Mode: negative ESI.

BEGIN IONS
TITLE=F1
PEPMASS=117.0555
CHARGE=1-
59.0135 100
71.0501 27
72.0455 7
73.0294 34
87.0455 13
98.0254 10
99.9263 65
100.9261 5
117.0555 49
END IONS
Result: The ion is C5H9O3-. Likely class: Fatty Acyls. RT 294 s. Energy setting: 40.
Assigned peaks: 59.0135 = C2H3O2- (C3H6O lost); 71.0501 = C4H7O- (CH2O2 lost); 73.0294 = C3H5O2- (C2H4O lost); 87.0455 = C4H7O2- (CH2O lost); 117.0555 = C5H9O3- (precursor)

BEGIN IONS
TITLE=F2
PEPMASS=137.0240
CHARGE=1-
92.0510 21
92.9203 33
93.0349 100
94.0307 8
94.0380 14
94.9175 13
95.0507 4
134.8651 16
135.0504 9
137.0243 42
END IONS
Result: C7H5O3-; most likely C7H6O3 as [M-H]-. No structure assigned. RT 295 s. Energy setting: 40.
Assigned peaks: 93.0349 = C6H5O- (CO2 lost); 137.0243 = C7H5O3- (precursor)
Structure candidates for C7H6O3 [M-H]-, most likely first: Salicylic acid, O=C(O)c1ccccc1O, p=19%; 4-oxocyclohexa-2,5-diene-1-carboxylic acid, O=C1C=CC(C(=O)O)C=C1, p=18%; 3-hydroxybenzoic acid, O=C(O)c1cccc(O)c1, p=4%; something else, p=59%

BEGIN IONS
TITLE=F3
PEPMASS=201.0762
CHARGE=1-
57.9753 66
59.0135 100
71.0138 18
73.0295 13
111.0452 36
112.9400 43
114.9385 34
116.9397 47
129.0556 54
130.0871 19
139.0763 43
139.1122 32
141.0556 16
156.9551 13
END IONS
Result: The ion is C9H13O5-. RT 298 s. Energy setting: 40.
Assigned peaks: 59.0135 = C2H3O2-; 71.0138 = C3H3O2-; 73.0295 = C3H5O2-; 111.0452 = C6H7O2- (C3H6O3 lost); 129.0556 = C6H9O3- (C3H4O2 lost); 139.0763 = C8H11O2- (CH2O3 lost); 141.0556 = C7H9O3- (C2H4O2 lost)

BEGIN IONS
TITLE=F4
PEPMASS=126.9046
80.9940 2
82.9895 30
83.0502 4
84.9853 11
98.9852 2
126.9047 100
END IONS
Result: Unknown. RT 305 s. Energy setting: 40.

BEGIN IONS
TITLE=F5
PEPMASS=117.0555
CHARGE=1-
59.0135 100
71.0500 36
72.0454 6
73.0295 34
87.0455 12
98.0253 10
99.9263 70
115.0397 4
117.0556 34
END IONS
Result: The ion is C5H9O3-. RT 305 s. Energy setting: 40.
Assigned peaks: 59.0135 = C2H3O2- (C3H6O lost); 71.0500 = C4H7O- (CH2O2 lost); 73.0295 = C3H5O2- (C2H4O lost); 87.0455 = C4H7O2- (CH2O lost); 117.0556 = C5H9O3- (precursor)

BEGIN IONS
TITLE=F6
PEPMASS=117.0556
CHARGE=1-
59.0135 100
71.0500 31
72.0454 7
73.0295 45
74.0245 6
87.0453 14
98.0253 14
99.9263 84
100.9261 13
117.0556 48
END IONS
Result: The ion is C5H9O3-. RT 317 s. Energy setting: 40.
Assigned peaks: 59.0135 = C2H3O2- (C3H6O lost); 71.0500 = C4H7O- (CH2O2 lost); 73.0295 = C3H5O2- (C2H4O lost); 87.0453 = C4H7O2- (CH2O lost); 117.0556 = C5H9O3- (precursor)

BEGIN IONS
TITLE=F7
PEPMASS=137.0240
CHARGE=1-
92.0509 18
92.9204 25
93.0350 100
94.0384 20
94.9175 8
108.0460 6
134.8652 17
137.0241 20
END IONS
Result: C7H5O3-; most likely C7H6O3 as [M-H]-. No structure assigned. RT 318 s. Energy setting: 40.
Assigned peaks: 93.0350 = C6H5O- (CO2 lost); 137.0241 = C7H5O3- (precursor)
Structure candidates for C7H6O3 [M-H]-, most likely first: Salicylic acid, O=C(O)c1ccccc1O, p=19%; 4-oxocyclohexa-2,5-diene-1-carboxylic acid, O=C1C=CC(C(=O)O)C=C1, p=18%; 3-hydroxybenzoic acid, O=C(O)c1cccc(O)c1, p=4%; something else, p=59%

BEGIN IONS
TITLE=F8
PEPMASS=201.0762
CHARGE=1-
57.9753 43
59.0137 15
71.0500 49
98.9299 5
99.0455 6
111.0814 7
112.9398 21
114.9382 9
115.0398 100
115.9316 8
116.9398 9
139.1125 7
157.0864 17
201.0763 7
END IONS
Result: The ion is C9H13O5-. RT 318 s. Energy setting: 40.
Assigned peaks: 59.0137 = C2H3O2-; 71.0500 = C4H7O-; 99.0455 = C5H7O2-; 111.0814 = C7H11O- (C2H2O4 lost); 115.0398 = C5H7O3- (C4H6O2 lost); 157.0864 = C8H13O3- (CO2 lost); 201.0763 = C9H13O5- (precursor)

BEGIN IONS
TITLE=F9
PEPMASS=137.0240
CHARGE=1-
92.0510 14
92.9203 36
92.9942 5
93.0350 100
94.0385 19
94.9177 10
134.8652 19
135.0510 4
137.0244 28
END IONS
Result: C7H5O3-; most likely C7H6O3 as [M-H]-. No structure assigned. RT 330 s. Energy setting: 40.
Assigned peaks: 93.0350 = C6H5O- (CO2 lost); 137.0244 = C7H5O3- (precursor)
Structure candidates for C7H6O3 [M-H]-, most likely first: Salicylic acid, O=C(O)c1ccccc1O, p=19%; 4-oxocyclohexa-2,5-diene-1-carboxylic acid, O=C1C=CC(C(=O)O)C=C1, p=18%; 3-hydroxybenzoic acid, O=C(O)c1cccc(O)c1, p=4%; something else, p=59%

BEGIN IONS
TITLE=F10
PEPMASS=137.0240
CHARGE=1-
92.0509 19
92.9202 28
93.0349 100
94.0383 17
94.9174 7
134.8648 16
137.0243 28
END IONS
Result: C7H5O3-; most likely C7H6O3 as [M-H]-. No structure assigned. RT 341 s. Energy setting: 40.
Assigned peaks: 93.0349 = C6H5O- (CO2 lost); 137.0243 = C7H5O3- (precursor)
Structure candidates for C7H6O3 [M-H]-, most likely first: Salicylic acid, O=C(O)c1ccccc1O, p=19%; 4-oxocyclohexa-2,5-diene-1-carboxylic acid, O=C1C=CC(C(=O)O)C=C1, p=18%; 3-hydroxybenzoic acid, O=C(O)c1cccc(O)c1, p=4%; something else, p=59%

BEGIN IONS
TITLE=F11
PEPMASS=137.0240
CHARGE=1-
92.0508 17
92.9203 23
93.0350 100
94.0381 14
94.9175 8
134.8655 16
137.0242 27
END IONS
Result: C7H5O3-; most likely C7H6O3 as [M-H]-. No structure assigned. RT 352 s. Energy setting: 40.
Assigned peaks: 93.0350 = C6H5O- (CO2 lost); 137.0242 = C7H5O3- (precursor)
Structure candidates for C7H6O3 [M-H]-, most likely first: Salicylic acid, O=C(O)c1ccccc1O, p=19%; 4-oxocyclohexa-2,5-diene-1-carboxylic acid, O=C1C=CC(C(=O)O)C=C1, p=18%; 3-hydroxybenzoic acid, O=C(O)c1cccc(O)c1, p=4%; something else, p=59%

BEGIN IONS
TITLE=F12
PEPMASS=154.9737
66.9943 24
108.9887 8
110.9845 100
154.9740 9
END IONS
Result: No confident match or formula. RT 363 s. Energy setting: 40.

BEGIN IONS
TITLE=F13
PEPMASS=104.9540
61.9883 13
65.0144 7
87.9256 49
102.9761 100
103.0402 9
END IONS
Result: Not annotated. RT 369 s. Energy setting: 40.

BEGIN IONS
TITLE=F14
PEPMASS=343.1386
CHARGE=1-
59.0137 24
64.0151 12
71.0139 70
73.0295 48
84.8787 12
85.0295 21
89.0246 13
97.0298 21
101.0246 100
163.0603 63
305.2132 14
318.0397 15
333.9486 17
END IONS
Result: The ion is C16H23O8-. RT 380 s. Energy setting: 40.
Assigned peaks: 59.0137 = C2H3O2-; 71.0139 = C3H3O2-; 73.0295 = C3H5O2-; 85.0295 = C4H5O2-; 89.0246 = C3H5O3-; 97.0298 = C5H5O2-; 101.0246 = C4H5O3-; 163.0603 = C6H11O5-

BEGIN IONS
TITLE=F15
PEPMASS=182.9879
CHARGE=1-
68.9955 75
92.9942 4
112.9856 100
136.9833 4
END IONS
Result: The ion is C3HF6O2-. RT 387 s. Energy setting: 40.
Assigned peaks: 68.9955 = CF3-; 112.9856 = C2F3O2- (CHF3 lost)

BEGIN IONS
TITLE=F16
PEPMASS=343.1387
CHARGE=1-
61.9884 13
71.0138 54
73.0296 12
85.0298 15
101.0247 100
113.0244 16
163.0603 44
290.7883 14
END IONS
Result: The ion is C16H23O8-. RT 404 s. Energy setting: 40.
Assigned peaks: 71.0138 = C3H3O2-; 73.0296 = C3H5O2-; 85.0298 = C4H5O2-; 101.0247 = C4H5O3-; 113.0244 = C5H5O3-; 163.0603 = C6H11O5-

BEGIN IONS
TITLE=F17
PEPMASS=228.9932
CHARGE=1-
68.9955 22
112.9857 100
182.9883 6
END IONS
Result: The ion is C4H3F6O4-. Likely class: Organooxygen compounds. RT 406 s. Energy setting: 40.
Assigned peaks: 68.9955 = CF3-; 112.9857 = C2F3O2-; 182.9883 = C3HF6O2- (CH2O2 lost)

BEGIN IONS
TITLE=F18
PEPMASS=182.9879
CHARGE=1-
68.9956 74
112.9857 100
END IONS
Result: The ion is C3HF6O2-. Likely class: Organooxygen compounds. RT 409 s. Energy setting: 40.
Assigned peaks: 68.9956 = CF3-; 112.9857 = C2F3O2- (CHF3 lost)

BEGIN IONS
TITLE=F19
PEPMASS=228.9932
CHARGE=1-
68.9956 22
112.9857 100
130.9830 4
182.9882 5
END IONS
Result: The ion is C4H3F6O4-. Likely class: Organooxygen compounds. RT 417 s. Energy setting: 40.
Assigned peaks: 68.9956 = CF3-; 112.9857 = C2F3O2-; 182.9882 = C3HF6O2- (CH2O2 lost)

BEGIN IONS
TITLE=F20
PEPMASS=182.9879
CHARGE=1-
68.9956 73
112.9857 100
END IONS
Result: The ion is C3HF6O2-. RT 419 s. Energy setting: 40.
Assigned peaks: 68.9956 = CF3-; 112.9857 = C2F3O2- (CHF3 lost)

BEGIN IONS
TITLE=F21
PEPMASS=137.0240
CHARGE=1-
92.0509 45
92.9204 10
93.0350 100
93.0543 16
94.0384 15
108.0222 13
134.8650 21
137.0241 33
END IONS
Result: C7H5O3-; most likely C7H6O3 as [M-H]-. No structure assigned. RT 427 s. Energy setting: 40.
Assigned peaks: 93.0350 = C6H5O- (CO2 lost); 108.0222 = C6H4O2-•; 137.0241 = C7H5O3- (precursor)
Structure candidates for C7H6O3 [M-H]-, most likely first: Salicylic acid, O=C(O)c1ccccc1O, p=45%; 3-hydroxybenzoic acid, O=C(O)c1cccc(O)c1, p=16%; 4-Hydroxybenzoic acid, O=C(O)c1ccc(O)cc1, p=16%; something else, p=23%

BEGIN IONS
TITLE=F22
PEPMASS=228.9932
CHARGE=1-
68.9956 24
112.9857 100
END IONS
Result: The ion is C4H3F6O4-. RT 428 s. Energy setting: 40.
Assigned peaks: 68.9956 = CF3-; 112.9857 = C2F3O2-

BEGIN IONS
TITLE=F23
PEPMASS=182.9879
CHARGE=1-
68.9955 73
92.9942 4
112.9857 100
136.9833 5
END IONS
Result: The ion is C3HF6O2-. RT 430 s. Energy setting: 40.
Assigned peaks: 68.9955 = CF3-; 112.9857 = C2F3O2- (CHF3 lost)

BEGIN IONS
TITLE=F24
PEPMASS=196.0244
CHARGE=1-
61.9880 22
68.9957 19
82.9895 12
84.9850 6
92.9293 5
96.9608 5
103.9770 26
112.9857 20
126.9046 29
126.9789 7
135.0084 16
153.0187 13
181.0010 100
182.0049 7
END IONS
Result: The ion is C8H6NO5-. RT 433 s. Energy setting: 40.
Assigned peaks: 153.0187 = C7H5O4- (HNCO lost)

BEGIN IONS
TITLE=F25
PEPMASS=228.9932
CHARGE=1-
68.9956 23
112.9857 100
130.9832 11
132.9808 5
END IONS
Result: The ion is C4H3F6O4-. Likely class: Organooxygen compounds. This ion alone may not settle the call. RT 439 s. Energy setting: 40.
Assigned peaks: 68.9956 = CF3-; 112.9857 = C2F3O2-

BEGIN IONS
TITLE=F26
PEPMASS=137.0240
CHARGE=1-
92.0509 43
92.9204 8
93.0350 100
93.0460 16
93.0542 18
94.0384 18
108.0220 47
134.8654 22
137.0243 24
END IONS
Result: C7H5O3-; most likely C7H6O3 as [M-H]-. No structure assigned. RT 439 s. Energy setting: 40.
Assigned peaks: 93.0350 = C6H5O- (CO2 lost); 108.0220 = C6H4O2-•; 137.0243 = C7H5O3- (precursor)
Structure candidates for C7H6O3 [M-H]-, most likely first: Salicylic acid, O=C(O)c1ccccc1O, p=44%; 3-hydroxybenzoic acid, O=C(O)c1cccc(O)c1, p=16%; 4-Hydroxybenzoic acid, O=C(O)c1ccc(O)cc1, p=16%; something else, p=24%

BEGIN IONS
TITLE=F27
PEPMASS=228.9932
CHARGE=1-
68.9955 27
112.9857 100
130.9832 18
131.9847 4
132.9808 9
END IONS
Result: The ion is C4H3F6O4-. This ion alone may not settle the call. RT 450 s. Energy setting: 40.
Assigned peaks: 68.9955 = CF3-; 112.9857 = C2F3O2-

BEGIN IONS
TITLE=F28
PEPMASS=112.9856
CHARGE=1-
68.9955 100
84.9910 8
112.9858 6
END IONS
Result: The ion is C2F3O2-. May be an in-source fragment. RT 450 s. Energy setting: 40.
Assigned peaks: 68.9955 = CF3- (CO2 lost); 84.9910 = CF3O- (CO lost); 112.9858 = C2F3O2- (precursor)

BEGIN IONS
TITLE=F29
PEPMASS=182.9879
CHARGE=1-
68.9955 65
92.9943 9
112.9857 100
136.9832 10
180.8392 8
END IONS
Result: The ion is C3HF6O2-. RT 452 s. Energy setting: 40.
Assigned peaks: 68.9955 = CF3-; 112.9857 = C2F3O2- (CHF3 lost)

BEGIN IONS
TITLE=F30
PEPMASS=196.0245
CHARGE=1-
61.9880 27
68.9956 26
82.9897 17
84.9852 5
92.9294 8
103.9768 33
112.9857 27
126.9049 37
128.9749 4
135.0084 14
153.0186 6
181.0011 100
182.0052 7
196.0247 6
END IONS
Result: The ion is C8H6NO5-. RT 455 s. Energy setting: 40.
Assigned peaks: 153.0186 = C7H5O4- (HNCO lost); 196.0247 = C8H6NO5- (precursor)

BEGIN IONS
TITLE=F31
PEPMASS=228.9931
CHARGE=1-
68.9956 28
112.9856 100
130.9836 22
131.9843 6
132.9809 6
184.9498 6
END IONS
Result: The ion is C4H3F6O4-. This ion alone may not settle the call. RT 461 s. Energy setting: 40.
Assigned peaks: 68.9956 = CF3-; 112.9856 = C2F3O2-

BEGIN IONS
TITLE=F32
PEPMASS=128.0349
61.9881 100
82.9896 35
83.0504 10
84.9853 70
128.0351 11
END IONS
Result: Not annotated. RT 464 s. Energy setting: 40.

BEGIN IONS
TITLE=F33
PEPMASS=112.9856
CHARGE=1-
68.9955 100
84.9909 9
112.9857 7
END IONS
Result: The ion is C2F3O2-. May be an in-source fragment. RT 472 s. Energy setting: 40.
Assigned peaks: 68.9955 = CF3- (CO2 lost); 84.9909 = CF3O- (CO lost); 112.9857 = C2F3O2- (precursor)

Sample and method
Organism or sample type: Caenorhabditis elegans
Fraction: 4-4.5 min
Treatment: heat shock
Method: negative mode
Sample: fractionation: fraction 4-4.5 min
Study: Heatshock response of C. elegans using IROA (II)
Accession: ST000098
